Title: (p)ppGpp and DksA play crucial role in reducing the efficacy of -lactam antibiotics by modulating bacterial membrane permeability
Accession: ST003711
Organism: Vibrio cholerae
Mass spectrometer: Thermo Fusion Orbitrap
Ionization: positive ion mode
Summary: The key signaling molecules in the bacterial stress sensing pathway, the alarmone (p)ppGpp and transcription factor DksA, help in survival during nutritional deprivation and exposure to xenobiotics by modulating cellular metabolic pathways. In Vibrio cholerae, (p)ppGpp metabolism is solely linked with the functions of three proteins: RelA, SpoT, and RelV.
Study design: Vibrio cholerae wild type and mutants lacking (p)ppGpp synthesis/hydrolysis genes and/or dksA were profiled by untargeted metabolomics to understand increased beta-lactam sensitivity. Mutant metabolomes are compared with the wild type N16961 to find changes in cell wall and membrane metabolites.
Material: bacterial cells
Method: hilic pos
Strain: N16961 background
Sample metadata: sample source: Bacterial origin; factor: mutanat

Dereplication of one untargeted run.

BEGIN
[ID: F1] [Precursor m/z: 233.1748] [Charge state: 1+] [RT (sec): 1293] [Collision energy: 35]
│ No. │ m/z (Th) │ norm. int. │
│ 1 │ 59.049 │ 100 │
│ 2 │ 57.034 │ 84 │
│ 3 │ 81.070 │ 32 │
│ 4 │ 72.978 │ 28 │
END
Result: Peaks explained: 81.070 C6H9+, 59.049 C3H7O+, 57.034 C3H5O+. Composition C12H25O4+; not identified further. (p = 0.97).
Possible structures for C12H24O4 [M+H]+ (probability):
C=CCOCC(C)OCC(C)OCC(C)O: 0.07
3-[3-(3-prop-2-enoxypropoxy)propoxy]propan-1-ol, C=CCOCCCOCCCOCCCO: 0.07
CC=COC(C)COCC(C)OCC(C)O (in silico): 0.04
other: 0.82

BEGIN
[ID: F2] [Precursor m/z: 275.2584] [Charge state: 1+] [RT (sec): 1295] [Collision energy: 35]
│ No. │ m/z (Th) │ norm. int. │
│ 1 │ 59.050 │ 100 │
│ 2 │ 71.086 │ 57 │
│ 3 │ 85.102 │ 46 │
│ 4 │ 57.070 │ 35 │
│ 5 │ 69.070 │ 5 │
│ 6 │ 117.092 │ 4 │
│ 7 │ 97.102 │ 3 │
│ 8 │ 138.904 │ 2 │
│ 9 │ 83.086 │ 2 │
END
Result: Fragments: 85.102 C6H13+, 71.086 C5H11+, 59.050 C3H7O+, 57.070 C4H9+. Likely formula C16H34O3 ([M+H]+, ion C16H35O3+). (p = 0.99).
Possible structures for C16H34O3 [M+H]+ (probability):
1-(1-decoxypropan-2-yloxy)propan-2-ol, CCCCCCCCCCOCC(C)OCC(C)O: 0.11
CC(C)CCCC(C)CCOCC(C)OCC(C)O (in silico): 0.08
other: 0.81

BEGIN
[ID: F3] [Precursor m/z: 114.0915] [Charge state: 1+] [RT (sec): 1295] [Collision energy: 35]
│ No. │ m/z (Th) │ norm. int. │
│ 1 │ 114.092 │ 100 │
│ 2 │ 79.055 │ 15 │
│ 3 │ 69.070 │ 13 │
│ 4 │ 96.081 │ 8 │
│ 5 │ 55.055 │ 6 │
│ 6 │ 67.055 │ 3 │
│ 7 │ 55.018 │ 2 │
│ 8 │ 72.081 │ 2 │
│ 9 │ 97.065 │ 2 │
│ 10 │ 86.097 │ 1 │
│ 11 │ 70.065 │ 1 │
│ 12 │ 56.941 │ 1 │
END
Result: Assigned ions: 96.081 C6H10N+, 79.055 C6H7+, 69.070 C5H9+. Composition C6H12NO+; not identified further. (p = 1.00)

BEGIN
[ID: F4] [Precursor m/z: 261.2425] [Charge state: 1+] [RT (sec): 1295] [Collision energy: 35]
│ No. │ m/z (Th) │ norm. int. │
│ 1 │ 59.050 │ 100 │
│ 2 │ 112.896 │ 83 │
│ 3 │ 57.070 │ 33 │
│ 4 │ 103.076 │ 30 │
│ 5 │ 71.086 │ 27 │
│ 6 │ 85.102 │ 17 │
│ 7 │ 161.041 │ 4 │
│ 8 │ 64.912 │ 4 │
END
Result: Main product ions: 103.076 C5H11O2+, 59.050 C3H7O+, 57.070 C4H9+. Likely formula C15H32O3 ([M+H]+, ion C15H33O3+). Likely class: Organooxygen compounds. (p = 0.97).
Possible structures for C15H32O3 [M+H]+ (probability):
1-[2-(2-methoxyethoxy)ethoxy]decane, CCCCCCCCCCOCCOCCOC: 0.45
other: 0.55

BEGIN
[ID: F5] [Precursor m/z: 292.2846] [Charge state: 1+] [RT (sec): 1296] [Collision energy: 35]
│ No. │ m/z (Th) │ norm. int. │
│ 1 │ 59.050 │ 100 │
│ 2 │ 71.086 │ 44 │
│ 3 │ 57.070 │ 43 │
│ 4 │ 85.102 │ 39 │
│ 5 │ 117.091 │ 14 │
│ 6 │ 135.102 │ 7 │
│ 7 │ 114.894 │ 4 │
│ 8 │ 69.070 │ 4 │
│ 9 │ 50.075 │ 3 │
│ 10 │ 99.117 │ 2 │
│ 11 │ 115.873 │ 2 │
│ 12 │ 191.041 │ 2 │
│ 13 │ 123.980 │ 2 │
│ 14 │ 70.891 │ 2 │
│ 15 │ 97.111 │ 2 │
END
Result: Assigned ions: 135.102 C6H15O3+, 117.091 C6H13O2+, 85.102 C6H13+, 71.086 C5H11+, 59.050 C3H7O+, 57.070 C4H9+. Likely formula C16H34O3 ([M+NH4]+, ion C16H38NO3+). (p = 0.95)

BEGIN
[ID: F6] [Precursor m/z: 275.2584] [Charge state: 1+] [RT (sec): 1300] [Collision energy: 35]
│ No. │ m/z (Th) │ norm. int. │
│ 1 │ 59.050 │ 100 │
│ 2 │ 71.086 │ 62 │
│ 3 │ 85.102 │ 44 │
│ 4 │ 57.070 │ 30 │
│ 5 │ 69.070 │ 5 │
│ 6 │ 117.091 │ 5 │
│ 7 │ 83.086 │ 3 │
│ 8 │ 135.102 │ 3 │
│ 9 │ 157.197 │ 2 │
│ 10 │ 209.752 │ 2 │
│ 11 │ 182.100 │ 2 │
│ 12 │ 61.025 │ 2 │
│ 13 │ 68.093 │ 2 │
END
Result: Assigned ions: 117.091 C6H13O2+, 85.102 C6H13+, 71.086 C5H11+, 69.070 C5H9+, 59.050 C3H7O+, 57.070 C4H9+. Likely formula C16H34O3 ([M+H]+, ion C16H35O3+). (p = 0.99).
Possible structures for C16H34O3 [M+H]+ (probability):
1-(1-decoxypropan-2-yloxy)propan-2-ol, CCCCCCCCCCOCC(C)OCC(C)O: 0.11
CC(C)CCCC(C)CCOCC(C)OCC(C)O (in silico): 0.08
other: 0.81

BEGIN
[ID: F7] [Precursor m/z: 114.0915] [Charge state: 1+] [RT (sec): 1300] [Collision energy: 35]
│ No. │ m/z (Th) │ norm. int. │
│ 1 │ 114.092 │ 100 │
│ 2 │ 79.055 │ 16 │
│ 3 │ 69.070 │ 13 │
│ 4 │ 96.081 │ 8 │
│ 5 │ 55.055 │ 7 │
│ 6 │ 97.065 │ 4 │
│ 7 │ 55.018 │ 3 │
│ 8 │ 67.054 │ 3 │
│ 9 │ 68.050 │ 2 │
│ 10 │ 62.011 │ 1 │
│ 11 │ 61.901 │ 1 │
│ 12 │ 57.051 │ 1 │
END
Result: Assigned ions: 97.065 C6H9O+, 96.081 C6H10N+, 79.055 C6H7+, 69.070 C5H9+, 55.055 C4H7+, 55.018 C3H3O+. Composition C6H12NO+; not identified further. (p = 1.00)

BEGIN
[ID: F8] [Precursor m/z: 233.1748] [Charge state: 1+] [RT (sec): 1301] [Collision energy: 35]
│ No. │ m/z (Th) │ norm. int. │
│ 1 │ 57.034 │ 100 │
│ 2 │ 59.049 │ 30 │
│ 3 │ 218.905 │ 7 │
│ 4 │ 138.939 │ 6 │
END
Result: Assigned ions: 59.049 C3H7O+, 57.034 C3H5O+. Composition C12H25O4+; not identified further. (p = 0.97).
Possible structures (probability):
CC=COC(C)COCC(C)OCC(C)O as [M+H]+ (in silico): 0.07
Tetrapropylene glycol, CC(O)COC(C)COC(C)COC(C)CO as [M+H-H2O]+: 0.04
other: 0.89

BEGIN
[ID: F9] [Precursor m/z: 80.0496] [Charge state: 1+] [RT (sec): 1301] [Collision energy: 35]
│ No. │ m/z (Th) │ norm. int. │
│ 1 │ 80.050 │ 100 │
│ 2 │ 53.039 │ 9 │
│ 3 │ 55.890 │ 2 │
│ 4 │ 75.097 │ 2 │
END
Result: Composition C5H6N+; not identified further. (p = 1.00)

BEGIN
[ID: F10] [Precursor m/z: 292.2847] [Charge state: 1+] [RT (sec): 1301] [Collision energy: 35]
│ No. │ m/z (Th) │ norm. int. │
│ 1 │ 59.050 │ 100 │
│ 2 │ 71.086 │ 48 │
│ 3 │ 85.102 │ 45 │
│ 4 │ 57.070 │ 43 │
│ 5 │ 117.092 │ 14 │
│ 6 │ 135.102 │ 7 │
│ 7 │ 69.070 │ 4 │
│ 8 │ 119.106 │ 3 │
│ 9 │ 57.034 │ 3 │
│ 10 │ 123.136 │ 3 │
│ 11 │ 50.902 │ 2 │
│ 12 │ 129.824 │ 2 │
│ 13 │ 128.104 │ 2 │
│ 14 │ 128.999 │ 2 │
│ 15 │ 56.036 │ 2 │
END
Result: Fragment formulas: 71.086 C5H11+, 59.050 C3H7O+. Likely formula C16H34O3 ([M+NH4]+, ion C16H38NO3+). (p = 0.95)

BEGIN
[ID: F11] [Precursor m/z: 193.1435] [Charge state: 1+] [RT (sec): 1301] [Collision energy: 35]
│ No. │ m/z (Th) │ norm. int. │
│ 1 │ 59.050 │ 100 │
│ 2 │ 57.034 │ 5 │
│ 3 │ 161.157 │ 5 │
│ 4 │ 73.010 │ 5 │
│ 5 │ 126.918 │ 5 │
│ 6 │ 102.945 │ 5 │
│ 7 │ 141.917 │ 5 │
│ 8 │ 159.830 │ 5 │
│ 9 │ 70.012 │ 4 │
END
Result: Main product ions: 59.050 C3H7O+, 57.034 C3H5O+. Composition C9H21O4+; not identified further. (p = 0.91).
Possible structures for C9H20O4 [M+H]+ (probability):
2-[2-(2-hydroxypropoxy)propoxy]propan-1-ol, CC(O)COC(C)COC(C)CO: 0.26
CC(CO)OCCCOCCCO (in silico): 0.04
other: 0.70

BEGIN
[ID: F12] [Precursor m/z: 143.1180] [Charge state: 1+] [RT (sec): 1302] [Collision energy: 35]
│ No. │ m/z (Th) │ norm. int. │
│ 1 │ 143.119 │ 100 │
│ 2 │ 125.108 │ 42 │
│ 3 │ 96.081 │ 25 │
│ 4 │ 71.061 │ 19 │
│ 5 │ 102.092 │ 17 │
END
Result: Composition C7H15N2O+; not identified further. (p = 1.00)
